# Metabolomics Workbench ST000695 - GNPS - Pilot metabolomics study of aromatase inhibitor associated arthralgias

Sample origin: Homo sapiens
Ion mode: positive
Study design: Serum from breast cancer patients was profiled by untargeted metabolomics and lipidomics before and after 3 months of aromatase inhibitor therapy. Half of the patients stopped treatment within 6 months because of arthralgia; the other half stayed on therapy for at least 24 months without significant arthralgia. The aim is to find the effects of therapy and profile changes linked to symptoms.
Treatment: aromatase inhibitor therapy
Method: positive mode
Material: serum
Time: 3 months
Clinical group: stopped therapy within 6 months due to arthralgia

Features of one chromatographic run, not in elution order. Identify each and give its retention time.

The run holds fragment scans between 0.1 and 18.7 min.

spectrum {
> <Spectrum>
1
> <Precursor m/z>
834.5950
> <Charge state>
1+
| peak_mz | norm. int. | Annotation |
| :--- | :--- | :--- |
| 86.098 | 9 |  |
| 125.000 | 22 | C2H6O4P+ |
| 184.073 | 259 | C5H15NO4P+ |
| 184.962 | 14 |  |
| 524.369 | 16 | C26H55NO7P+ |
| 831.918 | 60 |  |
| 834.595 | 999 | C48H85NO8P+ (precursor) |
}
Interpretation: Fragments are those of a phosphatidylcholine. Mass fits PC 40:6, C48H84NO8P, as [M+H]+. RT 6.9 min.

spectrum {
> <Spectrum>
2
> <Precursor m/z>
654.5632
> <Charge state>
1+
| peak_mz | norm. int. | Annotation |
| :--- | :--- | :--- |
| 265.253 | 13 |  |
| 355.284 | 409 | C21H39O4+ |
| 381.300 | 141 | C23H41O4+ |
| 383.315 | 59 | C23H43O4+ |
| 409.331 | 123 | C25H45O4+ |
| 411.346 | 44 | C25H47O4+ |
| 437.362 | 222 | C27H49O4+ |
| 439.377 | 24 | C27H51O4+ |
| 465.393 | 158 | C29H53O4+ (loss of C10H23NO2) |
| 467.409 | 65 | C29H55O4+ (loss of C10H21NO2) |
| 493.424 | 96 | C31H57O4+ (loss of C8H19NO2) |
| 521.454 | 136 | C33H61O4+ (loss of C6H15NO2) |
| 549.488 | 49 | C35H65O4+ (loss of C4H11NO2) |
| 577.518 | 66 | C37H69O4+ (loss of C2H7NO2) |
| 619.563 | 21 |  |
| 636.624 | 17 |  |
| 637.541 | 17 | C39H73O6+ (loss of NH3) |
| 654.565 | 999 | C39H76NO6+ (precursor) |
}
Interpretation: [M+NH4]+ of TG 36:1, C39H72O6 (rule-based lipid annotation). RT 8.5 min.

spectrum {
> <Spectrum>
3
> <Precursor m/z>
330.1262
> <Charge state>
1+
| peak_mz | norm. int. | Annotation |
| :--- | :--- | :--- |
| 77.039 | 11 | C6H5+ phenyl |
| 93.070 | 26 | C7H9+ |
| 120.081 | 69 | C8H10N+ |
| 134.047 | 20 |  |
| 136.075 | 40 | C8H10NO+ (loss of C9H10N2OS) |
| 149.071 | 138 | C8H9N2O+ (loss of C9H11NOS) |
| 150.090 | 123 | C9H12NO+ (loss of C8H8N2OS) |
| 151.099 | 29 |  |
| 166.032 | 23 | C8H8NOS+ (loss of C9H12N2O) |
| 182.062 | 353 | C9H12NOS+ (loss of C8H8N2O) |
| 277.213 | 13 |  |
| 282.119 | 14 |  |
| 296.139 | 24 | C17H18N3O2+ (loss of H2S) |
| 297.144 | 85 |  |
| 330.127 | 999 | C17H20N3O2S+ (precursor) |
}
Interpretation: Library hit: Ufiprazole; C17H19N3O2S; [M+H]+; COc1ccc2[nH]c(SCc3ncc(C)c(OC)c3C)nc2c1. RT 0.5 min.

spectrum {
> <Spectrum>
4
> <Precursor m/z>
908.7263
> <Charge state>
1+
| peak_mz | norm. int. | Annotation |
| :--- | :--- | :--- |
| 285.223 | 126 | C20H29O+ |
| 311.265 | 126 |  |
| 359.256 | 123 |  |
| 563.463 | 807 |  |
| 577.496 | 141 |  |
| 589.424 | 949 |  |
| 589.472 | 267 | C36H63NO5+• |
| 589.492 | 148 |  |
| 609.447 | 120 | C37H62NaO5+ |
| 611.473 | 299 |  |
| 617.512 | 242 |  |
| 621.482 | 382 | C39H66NaO4+ |
| 637.462 | 131 |  |
| 714.567 | 999 |  |
| 823.684 | 131 |  |
| 873.754 | 279 |  |
| 891.650 | 344 |  |
| 891.711 | 272 |  |
}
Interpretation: Ion formula C55H99NNaO7+; adduct and structure open. Another ion of the same compound would help confirm this. Estimated probability 0.93. RT 8.9 min.

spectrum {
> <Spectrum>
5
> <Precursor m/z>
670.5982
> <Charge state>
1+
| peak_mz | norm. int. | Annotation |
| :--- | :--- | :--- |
| 341.305 | 49 | C21H41O3+ |
| 369.311 | 28 |  |
| 369.340 | 44 |  |
| 370.355 | 19 |  |
| 383.317 | 65 | C23H43O4+ |
| 397.333 | 155 | C24H45O4+ |
| 411.345 | 240 | C25H47O4+ |
| 425.361 | 224 | C26H49O4+ |
| 439.374 | 77 |  |
| 453.392 | 242 | C28H53O4+ |
| 467.404 | 63 |  |
| 481.424 | 215 | C30H57O4+ (loss of C10H23NO2) |
| 495.441 | 65 | C31H59O4+ (loss of C9H21NO2) |
| 509.454 | 112 | C32H61O4+ (loss of C8H19NO2) |
| 537.483 | 49 |  |
| 565.508 | 17 |  |
| 635.589 | 97 |  |
| 670.593 | 999 | C40H80NO6+ (precursor) |
}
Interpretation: Ion formula C40H80NO6+; adduct and structure open. Estimated probability 0.95. RT 9.0 min.

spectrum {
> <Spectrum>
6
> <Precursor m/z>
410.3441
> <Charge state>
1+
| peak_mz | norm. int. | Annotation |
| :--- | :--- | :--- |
| 89.061 | 166 |  |
| 113.135 | 52 |  |
| 115.076 | 89 | C6H11O2+ |
| 133.087 | 271 |  |
| 149.023 | 729 |  |
| 167.034 | 89 |  |
| 177.112 | 92 |  |
| 239.149 | 999 | C10H23O6+ (loss of C11H25N) |
| 243.236 | 45 |  |
| 261.151 | 104 |  |
| 268.164 | 46 |  |
| 279.156 | 93 |  |
| 287.128 | 58 |  |
| 350.167 | 93 |  |
| 393.224 | 187 |  |
| 393.239 | 67 |  |
| 393.321 | 681 | C21H45O6+ (loss of NH3) |
| 410.347 | 662 | C21H48NO6+ (precursor) |
}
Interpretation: Ion C21H48NO6+, likely [M+NH4]+ of C21H44O6; structure open. Likely class: Organooxygen compounds. Estimated probability 0.98. RT 1.5 min.
Chance of each structure for C21H44O6 [M+NH4]+: 2-[2-[2-[2-(2-undecoxyethoxy)ethoxy]ethoxy]ethoxy]ethanol, CCCCCCCCCCCOCCOCCOCCOCCOCCO, p=0.38 | CCCCCCC(C)CCCOCCOCCOCCOCCOCCO, p=0.10 | CCCCCCCC(C)CCOCCOCCOCCOCCOCCO, p=0.10 | CC(C)CCCCCCCCOCCOCCOCCOCCOCCO, p=0.04 | CCCCC(CC)CCCCOCCOCCOCCOCCOCCO, p=0.03 | other, p=0.35

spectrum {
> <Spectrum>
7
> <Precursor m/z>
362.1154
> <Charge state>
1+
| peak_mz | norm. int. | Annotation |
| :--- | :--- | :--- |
| 114.895 | 22 |  |
| 120.081 | 78 | C8H10N+ |
| 134.048 | 21 | C7H6N2O+• |
| 136.075 | 37 | C8H10NO+ |
| 149.072 | 121 | C8H9N2O+ |
| 150.091 | 157 | C9H12NO+ |
| 151.098 | 30 |  |
| 165.962 | 19 |  |
| 166.086 | 55 | C9H12NO2+ (loss of C8H8N2O2S) |
| 167.026 | 15 | C7H7N2OS+ (loss of C10H13NO3) |
| 168.101 | 73 | C9H14NO2+ (loss of C8H6N2O2S) |
| 182.056 | 19 | C7H8N3O3+ (loss of C10H12OS) |
| 195.024 | 69 |  |
| 214.052 | 70 |  |
| 282.129 | 22 |  |
| 283.128 | 21 |  |
| 298.154 | 175 | C17H20N3O2+ (loss of O2S) |
| 362.116 | 999 | C17H20N3O4S+ (precursor) |
}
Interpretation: C17H19N3O4S, seen as [M+H]+; assigned to Omeprazole sulfone, COc1ccc2nc(S(=O)(=O)Cc3ncc(C)c(OC)c3C)[nH]c2c1. Likely class: Benzimidazoles. Estimated probability 0.92. RT 0.4 min.
Chance of each structure for C17H19N3O4S [M+H]+: Omeprazole sulfone, COc1ccc2nc(S(=O)(=O)Cc3ncc(C)c(OC)c3C)[nH]c2c1, p=0.92 | other, p=0.08

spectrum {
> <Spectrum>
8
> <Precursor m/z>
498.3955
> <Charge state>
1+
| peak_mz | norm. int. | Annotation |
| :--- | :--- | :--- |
| 85.101 | 13 |  |
| 89.059 | 49 | C4H9O2+ |
| 133.084 | 97 |  |
| 133.102 | 12 |  |
| 177.110 | 53 |  |
| 239.153 | 16 |  |
| 243.228 | 22 |  |
| 279.241 | 12 |  |
| 283.163 | 42 |  |
| 327.202 | 385 | C14H31O8+ (loss of C11H25N) |
| 344.932 | 26 |  |
| 372.964 | 27 |  |
| 481.352 | 78 |  |
| 481.374 | 126 | C25H53O8+ (loss of NH3) |
| 498.397 | 999 | C25H56NO8+ (precursor) |
}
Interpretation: Ion C25H56NO8+, likely [M+NH4]+ of C25H52O8; structure open. Likely class: Organooxygen compounds. Estimated probability 0.95. RT 1.4 min.
Chance of each structure for C25H52O8 [M+NH4]+: CCCCCCCCCCCOCCOCCOCCOCCOCCOCCOCCO, p=0.30 | CCCCCCCCCC(C)OCCOCCOCCOCCOCCOCCOCCO (in silico), p=0.06 | other, p=0.64

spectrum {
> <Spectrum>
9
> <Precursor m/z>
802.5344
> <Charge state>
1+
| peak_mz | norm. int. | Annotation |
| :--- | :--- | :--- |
| 184.073 | 191 | C5H15NO4P+ |
| 608.465 | 11 |  |
| 784.584 | 125 |  |
| 799.965 | 11 |  |
| 802.537 | 999 | C46H77NO8P+ (precursor) |
}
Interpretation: Lipid: PC 38:8 (C46H76NO8P, [M+H]+). RT 5.2 min.

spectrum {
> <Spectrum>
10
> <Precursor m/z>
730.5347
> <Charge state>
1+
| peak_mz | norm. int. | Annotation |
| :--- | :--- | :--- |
| 159.116 | 16 |  |
| 184.073 | 83 |  |
| 267.212 | 13 |  |
| 269.229 | 17 |  |
| 293.227 | 33 | C22H29+ |
| 311.234 | 34 |  |
| 385.273 | 416 | C25H37O3+ |
| 589.526 | 31 |  |
| 589.548 | 31 |  |
| 695.499 | 136 | C47H67O4+ (loss of H2O + NH3) |
| 713.508 | 100 |  |
| 730.545 | 999 | C47H72NO5+ (precursor) |
}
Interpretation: Fragments are those of a diacylglycerol. Mass fits DG 22:6_22:6, C47H68O5, as [M+NH4]+. Double-bond positions are not determined. RT 7.0 min.

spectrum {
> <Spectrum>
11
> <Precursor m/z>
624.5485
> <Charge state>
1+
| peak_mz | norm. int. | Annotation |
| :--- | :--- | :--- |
| 251.234 | 60 |  |
| 325.275 | 125 | C20H37O3+ |
| 327.291 | 106 | C20H39O3+ |
| 337.276 | 107 | C21H37O3+ |
| 339.290 | 172 | C21H39O3+ |
| 589.517 | 999 | C38H69O4+ (loss of H2O + NH3) |
| 607.533 | 60 | C38H71O5+ (loss of NH3) |
}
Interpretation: Ion C38H74NO5+, likely [M+NH4]+ of C38H70O5; structure open. Estimated probability 0.98. RT 8.0 min.

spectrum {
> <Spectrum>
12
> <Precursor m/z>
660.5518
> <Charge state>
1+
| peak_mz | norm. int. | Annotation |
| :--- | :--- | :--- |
| 203.178 | 53 |  |
| 269.228 | 79 | C20H29+ |
| 287.236 | 141 | C20H31O+ |
| 313.268 | 77 |  |
| 337.275 | 58 | C21H37O3+ |
| 339.289 | 999 | C21H39O3+ |
| 341.306 | 35 |  |
| 361.275 | 147 | C23H37O3+ |
| 387.284 | 30 |  |
| 601.515 | 32 |  |
| 625.516 | 786 | C41H69O4+ (loss of H2O + NH3) |
| 643.524 | 626 |  |
| 660.554 | 885 | C41H74NO5+ (precursor) |
}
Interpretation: Ion formula C41H74NO5+; adduct and structure open. Likely class: Glycerolipids. Estimated probability 1.00. RT 7.7 min.

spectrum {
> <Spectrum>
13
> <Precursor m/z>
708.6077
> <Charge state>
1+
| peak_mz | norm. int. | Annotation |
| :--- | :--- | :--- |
| 59.063 | 31 |  |
| 409.328 | 98 |  |
| 411.346 | 376 | C25H47O4+ |
| 437.361 | 86 | C27H49O4+ |
| 463.378 | 59 | C29H51O4+ |
| 465.393 | 106 | C29H53O4+ |
| 491.408 | 348 | C31H55O4+ |
| 493.430 | 38 |  |
| 519.439 | 341 | C33H59O4+ (loss of C10H23NO2) |
| 521.454 | 51 | C33H61O4+ (loss of C10H21NO2) |
| 547.473 | 89 | C35H63O4+ (loss of C8H19NO2) |
| 632.631 | 17 |  |
| 667.233 | 36 |  |
| 691.585 | 12 |  |
| 708.613 | 999 | C43H82NO6+ (precursor) |
}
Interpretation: [M+NH4]+ of TG 40:2, C43H78O6 (rule-based lipid annotation). RT 8.9 min.

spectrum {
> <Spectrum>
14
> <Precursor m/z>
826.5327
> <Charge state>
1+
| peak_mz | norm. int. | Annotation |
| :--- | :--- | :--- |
| 184.073 | 129 | C5H15NO4P+ |
| 549.484 | 223 | C35H65O4+ |
| 808.580 | 51 |  |
| 809.498 | 15 |  |
| 809.522 | 17 | C41H78O13P+ (loss of NH3) |
| 826.537 | 999 | C41H81NO13P+ (precursor) |
}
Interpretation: Ion formula C41H81NO13P+; adduct and structure open. Likely class: Glycerophospholipids. Estimated probability 1.00. RT 5.1 min.

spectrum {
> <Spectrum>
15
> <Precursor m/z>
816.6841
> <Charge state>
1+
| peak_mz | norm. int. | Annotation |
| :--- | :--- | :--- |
| 184.073 | 177 | C5H15NO4P+ |
| 185.077 | 57 |  |
| 186.078 | 36 |  |
| 758.567 | 120 |  |
| 798.678 | 10 | C47H93NO6P+ (loss of H2O) |
| 816.688 | 999 | C47H95NO7P+ (precursor) |
}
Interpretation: ether phosphatidylcholine; PC O-39:1; C47H94NO7P; [M+H]+. Sum composition; the individual chains are not resolved. RT 7.9 min.

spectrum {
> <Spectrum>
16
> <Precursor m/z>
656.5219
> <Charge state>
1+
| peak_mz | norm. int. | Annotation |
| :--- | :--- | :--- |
| 185.134 | 27 |  |
| 187.151 | 29 |  |
| 201.162 | 45 | C15H21+ |
| 267.211 | 92 | C20H27+ |
| 285.222 | 117 | C20H29O+ |
| 311.259 | 52 | C19H35O3+ |
| 335.259 | 41 | C21H35O3+ |
| 337.273 | 873 | C21H37O3+ |
| 359.257 | 125 | C23H35O3+ |
| 621.484 | 630 | C41H65O4+ (loss of H2O + NH3) |
| 639.497 | 499 | C41H67O5+ (loss of NH3) |
| 656.524 | 999 | C41H70NO5+ (precursor) |
}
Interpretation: DG 18:2_20:5, C41H66O5, [M+NH4]+; diacylglycerol by its class-specific fragments. Double-bond positions are not determined. RT 7.0 min.

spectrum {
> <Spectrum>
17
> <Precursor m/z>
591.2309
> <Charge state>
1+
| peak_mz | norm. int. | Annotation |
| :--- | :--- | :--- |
| 59.064 | 98 |  |
| 116.965 | 68 | C3HO3S+ |
| 195.036 | 999 |  |
| 531.237 | 36 |  |
| 532.217 | 53 | C31H34NO5S+ (loss of C2H2FN) |
| 532.246 | 284 | C32H35FNO5+ (loss of CHNS) |
| 591.227 | 37 | C33H36FN2O5S+ (precursor) |
}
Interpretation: Formula only (level 4): C33H35FN2O5S, [M+H]+. RT 1.3 min.

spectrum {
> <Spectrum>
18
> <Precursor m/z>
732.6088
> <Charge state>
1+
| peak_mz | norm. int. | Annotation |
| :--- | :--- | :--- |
| 184.074 | 35 | C9H12O4+• |
| 411.343 | 60 |  |
| 433.333 | 61 | C27H45O4+ |
| 435.345 | 101 | C27H47O4+ |
| 437.359 | 112 |  |
| 439.375 | 69 | C27H51O4+ |
| 461.362 | 33 | C29H49O4+ |
| 487.379 | 34 | C31H51O4+ |
| 515.398 | 22 | C32H53NO4+• |
| 515.427 | 17 |  |
| 543.427 | 18 | C34H57NO4+• |
| 543.456 | 21 |  |
| 573.484 | 62 | C37H65O4+ (loss of C8H17NO2) |
| 599.507 | 107 |  |
| 697.571 | 36 |  |
| 715.569 | 24 |  |
| 715.592 | 55 | C45H79O6+ (loss of NH3) |
| 732.608 | 999 | C45H82NO6+ (precursor) |
}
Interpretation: The ion is best explained as C45H82NO6+. RT 8.8 min.

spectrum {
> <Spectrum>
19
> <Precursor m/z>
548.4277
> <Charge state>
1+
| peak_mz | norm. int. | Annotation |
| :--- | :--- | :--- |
| 149.096 | 38 |  |
| 165.090 | 191 | C10H13O2+ |
| 265.106 | 370 | C14H17O5+ |
| 431.386 | 191 | C29H51O2+ (loss of C4H7NO3) |
| 513.392 | 76 | C33H53O4+ (loss of H2O + NH3) |
| 531.401 | 999 | C33H55O5+ (loss of NH3) |
| 548.428 | 247 | C33H58NO5+ (precursor) |
}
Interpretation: [M+NH4]+ of C33H54O5: vitamin e succinate, Cc1c(C)c2c(c(C)c1OC(=O)CCC(=O)O)CCC(C)(CCCC(C)CCCC(C)CCCC(C)C)O2, or an isomer much like it. Likely class: Prenol lipids. Estimated probability 0.91. RT 4.6 min.
Chance of each structure for C33H54O5 [M+NH4]+: vitamin e succinate, Cc1c(C)c2c(c(C)c1OC(=O)CCC(=O)O)CCC(C)(CCCC(C)CCCC(C)CCCC(C)C)O2, p=0.91 | other, p=0.09

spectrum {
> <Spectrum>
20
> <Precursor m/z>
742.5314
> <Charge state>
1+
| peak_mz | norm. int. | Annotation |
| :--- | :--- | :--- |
| 184.073 | 999 | C5H15NO4P+ |
| 502.329 | 34 |  |
| 601.516 | 890 | C39H69O4+ (loss of C2H8NO4P) |
| 740.180 | 31 |  |
}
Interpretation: Ion formula C41H77NO8P+; adduct and structure open. Likely class: Glycerophospholipids. Estimated probability 0.98. RT 6.6 min.

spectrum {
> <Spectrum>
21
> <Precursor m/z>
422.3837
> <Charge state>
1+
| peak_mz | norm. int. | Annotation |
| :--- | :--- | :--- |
| 89.060 | 102 |  |
| 133.085 | 58 |  |
| 151.096 | 183 | C6H15O4+ |
| 195.034 | 128 |  |
| 301.275 | 76 |  |
| 319.284 | 999 | C18H39O4+ (loss of C5H13NO) |
| 321.213 | 41 |  |
| 387.327 | 69 |  |
| 405.242 | 37 |  |
| 405.355 | 388 | C23H49O5+ (loss of NH3) |
| 422.382 | 330 | C23H52NO5+ (precursor) |
}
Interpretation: Ion C23H52NO5+, likely [M+NH4]+ of C23H48O5; structure open. Likely class: Organooxygen compounds. Estimated probability 0.96. RT 2.9 min.

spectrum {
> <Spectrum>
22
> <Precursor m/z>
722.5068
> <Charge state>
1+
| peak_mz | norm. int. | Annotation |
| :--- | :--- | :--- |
| 266.283 | 19 | C18H36N+ |
| 279.267 | 22 | C19H35O+ |
| 359.257 | 448 | C23H35O3+ |
| 364.260 | 247 | C18H39NO4P+ |
| 482.264 | 41 | C25H41NO6P+ |
| 581.489 | 157 |  |
| 704.495 | 17 |  |
| 722.509 | 999 | C41H73NO7P+ (precursor) |
}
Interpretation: Ion C41H73NO7P+, likely [M+H]+ of C41H72NO7P; structure open. Likely class: Glycerophospholipids. Estimated probability 1.00. RT 6.4 min.

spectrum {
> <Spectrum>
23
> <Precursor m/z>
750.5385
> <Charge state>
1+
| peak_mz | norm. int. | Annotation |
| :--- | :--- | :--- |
| 294.316 | 16 | C20H40N+ |
| 307.299 | 19 | C21H39O+ |
| 359.257 | 334 | C23H35O3+ |
| 361.272 | 22 | C23H37O3+ |
| 387.291 | 17 | C25H39O3+ |
| 390.276 | 13 |  |
| 392.291 | 202 | C20H43NO4P+ |
| 466.326 | 11 |  |
| 482.264 | 30 | C25H41NO6P+ |
| 609.521 | 143 |  |
| 732.528 | 16 | C43H75NO6P+ (loss of H2O) |
| 750.541 | 999 | C43H77NO7P+ (precursor) |
}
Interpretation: Lipid PE O-38:6 (C43H76NO7P, [M+H]+); chains and positions are not fixed. Estimated probability 0.97. RT 7.1 min.

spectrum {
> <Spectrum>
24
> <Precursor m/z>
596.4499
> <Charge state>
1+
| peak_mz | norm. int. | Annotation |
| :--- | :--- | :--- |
| 151.076 | 376 | C9H11O2+ |
| 397.379 | 71 |  |
| 398.364 | 53 | C24H48NO3+ (loss of C10H14O4) |
| 398.390 | 142 | C29H50+• |
| 399.390 | 125 |  |
| 417.371 | 643 | C28H49O2+ (loss of C6H13NO5) |
| 441.382 | 56 |  |
| 561.478 | 81 |  |
| 596.451 | 999 | C34H62NO7+ (precursor) |
}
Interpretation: Ion C34H62NO7+, likely [M+NH4]+ of C34H58O7; structure open. Likely class: Prenol lipids. Estimated probability 0.93. RT 4.8 min.
Chance of each structure for C34H58O7 [M+NH4]+: Cc1c(OC2OC(CO)C(O)C(O)C2O)cc2c(c1C)OC(C)(CCCC(C)CCCC(C)CCCC(C)C)CC2 (in silico), p=0.08 | Cc1c(C)c2c(c(C3OC(CO)C(O)C(O)C3O)c1O)CCC(C)(CCCC(C)CCCC(C)CCCC(C)C)O2, p=0.05 | other, p=0.87

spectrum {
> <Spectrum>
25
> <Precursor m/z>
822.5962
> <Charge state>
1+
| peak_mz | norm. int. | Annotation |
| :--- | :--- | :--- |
| 184.073 | 199 | C5H15NO4P+ |
| 764.553 | 215 | C44H79NO7P+ (loss of C3H6O) |
| 806.563 | 13 |  |
| 807.566 | 8 |  |
| 820.570 | 10 |  |
| 822.594 | 999 | C47H85NO8P+ (precursor) |
}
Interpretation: The ion is best explained as C47H85NO8P+. RT 6.2 min.

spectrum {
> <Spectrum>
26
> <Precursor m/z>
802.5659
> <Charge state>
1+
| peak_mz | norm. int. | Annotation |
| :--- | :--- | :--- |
| 184.073 | 592 | C5H15NO4P+ |
| 185.076 | 125 |  |
| 186.077 | 44 |  |
| 385.273 | 999 |  |
| 418.307 | 484 | C22H45NO4P+ |
| 508.281 | 66 | C27H43NO6P+ |
| 661.553 | 308 |  |
| 743.484 | 68 |  |
| 744.586 | 363 |  |
| 784.559 | 39 |  |
| 800.020 | 44 |  |
}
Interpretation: Ion formula C47H81NO7P+; adduct and structure open. Likely class: Glycerophospholipids. Estimated probability 0.99. RT 7.3 min.
